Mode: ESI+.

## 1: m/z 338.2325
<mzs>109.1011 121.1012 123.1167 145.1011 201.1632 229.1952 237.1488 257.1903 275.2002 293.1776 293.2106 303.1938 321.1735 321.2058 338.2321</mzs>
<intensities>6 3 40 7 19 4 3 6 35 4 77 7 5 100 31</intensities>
Likely formula C19H28O4 ([M+NH4]+, ion C19H32NO4+). Eluted at 561 s.
Annotated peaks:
  109.1011: C8H13+
  123.1167: C9H15+
  145.1011: C11H13+
  201.1632: C15H21+
  257.1903: C18H25O+ loss of CH7NO3
  275.2002: C18H27O2+ loss of CH5NO2
  293.2106: C18H29O3+ loss of CH3NO
  321.2058: C19H29O4+ loss of NH3
  338.2321: C19H32NO4+ (precursor)

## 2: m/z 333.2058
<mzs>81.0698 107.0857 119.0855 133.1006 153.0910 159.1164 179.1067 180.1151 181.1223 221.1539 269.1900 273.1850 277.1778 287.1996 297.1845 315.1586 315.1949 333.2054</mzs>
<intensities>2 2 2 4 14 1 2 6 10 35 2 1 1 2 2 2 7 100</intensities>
The ion is C20H29O4+. Eluted at 561 s.
Annotated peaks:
  81.0698: C6H9+
  107.0857: C8H11+
  119.0855: C9H11+
  133.1006: C10H13+
  153.0910: C9H13O2+
  159.1164: C12H15+
  179.1067: C11H15O2+
  180.1151: C11H16O2+•
  181.1223: C11H17O2+
  221.1539: C14H21O2+
  269.1900: C19H25O+ loss of CH2O2 + H2O
  273.1850: C18H25O2+ loss of C2H4O2
  287.1996: C19H27O2+ loss of CH2O2
  297.1845: C20H25O2+ loss of 2 H2O
  315.1949: C20H27O3+ loss of H2O
  333.2054: C20H29O4+ (precursor)

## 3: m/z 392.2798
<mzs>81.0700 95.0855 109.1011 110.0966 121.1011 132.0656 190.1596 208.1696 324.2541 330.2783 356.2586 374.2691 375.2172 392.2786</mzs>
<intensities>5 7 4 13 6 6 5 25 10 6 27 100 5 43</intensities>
The ion is C23H38NO4+. Eluted at 564 s.
Annotated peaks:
  81.0700: C6H9+
  95.0855: C7H11+
  109.1011: C8H13+
  110.0966: C7H12N+
  121.1011: C9H13+
  132.0656: C5H10NO3+
  190.1596: C13H20N+
  208.1696: C13H22NO+
  324.2541: C19H34NO3+ loss of C4H4O
  330.2783: C22H36NO+ loss of CH2O3
  356.2586: C23H34NO2+ loss of 2 H2O
  374.2691: C23H36NO3+ loss of H2O
  392.2786: C23H38NO4+ (precursor)

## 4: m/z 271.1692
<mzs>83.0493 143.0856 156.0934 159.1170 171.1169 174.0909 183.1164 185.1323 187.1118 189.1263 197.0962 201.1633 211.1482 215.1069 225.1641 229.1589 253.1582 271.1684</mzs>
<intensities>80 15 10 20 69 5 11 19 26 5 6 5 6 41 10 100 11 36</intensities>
The ion is C18H23O2+. Eluted at 566 s.
Annotated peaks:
  83.0493: C5H7O+
  143.0856: C11H11+
  156.0934: C12H12+•
  159.1170: C12H15+
  171.1169: C13H15+
  183.1164: C14H15+ loss of C4H8O2
  185.1323: C14H17+ loss of C4H6O2
  187.1118: C13H15O+ loss of C5H8O
  197.0962: C14H13O+ loss of C4H10O
  201.1633: C15H21+ loss of C3H2O2
  211.1482: C16H19+ loss of C2H4O2
  215.1069: C14H15O2+ loss of C4H8
  225.1641: C17H21+ loss of CH2O2
  229.1589: C16H21O+ loss of C2H2O
  253.1582: C18H21O+ loss of H2O
  271.1684: C18H23O2+ (precursor)

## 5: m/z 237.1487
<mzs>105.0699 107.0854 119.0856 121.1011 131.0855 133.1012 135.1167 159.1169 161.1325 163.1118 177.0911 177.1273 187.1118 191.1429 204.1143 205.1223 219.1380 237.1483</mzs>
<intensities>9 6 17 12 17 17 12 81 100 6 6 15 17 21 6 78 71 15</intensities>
Likely formula C14H20O3 ([M+H]+, ion C14H21O3+). Eluted at 568 s.
Annotated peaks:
  105.0699: C8H9+
  107.0854: C8H11+
  119.0856: C9H11+
  121.1011: C9H13+
  131.0855: C10H11+
  133.1012: C10H13+
  135.1167: C10H15+
  159.1169: C12H15+ loss of C2H6O3
  161.1325: C12H17+ loss of C2H4O3
  163.1118: C11H15O+ loss of C3H6O2
  177.0911: C11H13O2+ loss of C3H8O
  177.1273: C12H17O+ loss of C2H4O2
  187.1118: C13H15O+ loss of CH6O2
  191.1429: C13H19O+ loss of CH2O2
  205.1223: C13H17O2+ loss of CH4O
  219.1380: C14H19O2+ loss of H2O
  237.1483: C14H21O3+ (precursor)

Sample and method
Source given for the study: environmental samples
Instrument: Q Exactive
Extract: solid phase extraction (PPL), methanol
Method: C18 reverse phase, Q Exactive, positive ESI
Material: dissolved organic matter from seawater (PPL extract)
Study: Lab ETNP 2017 and 2018
Repository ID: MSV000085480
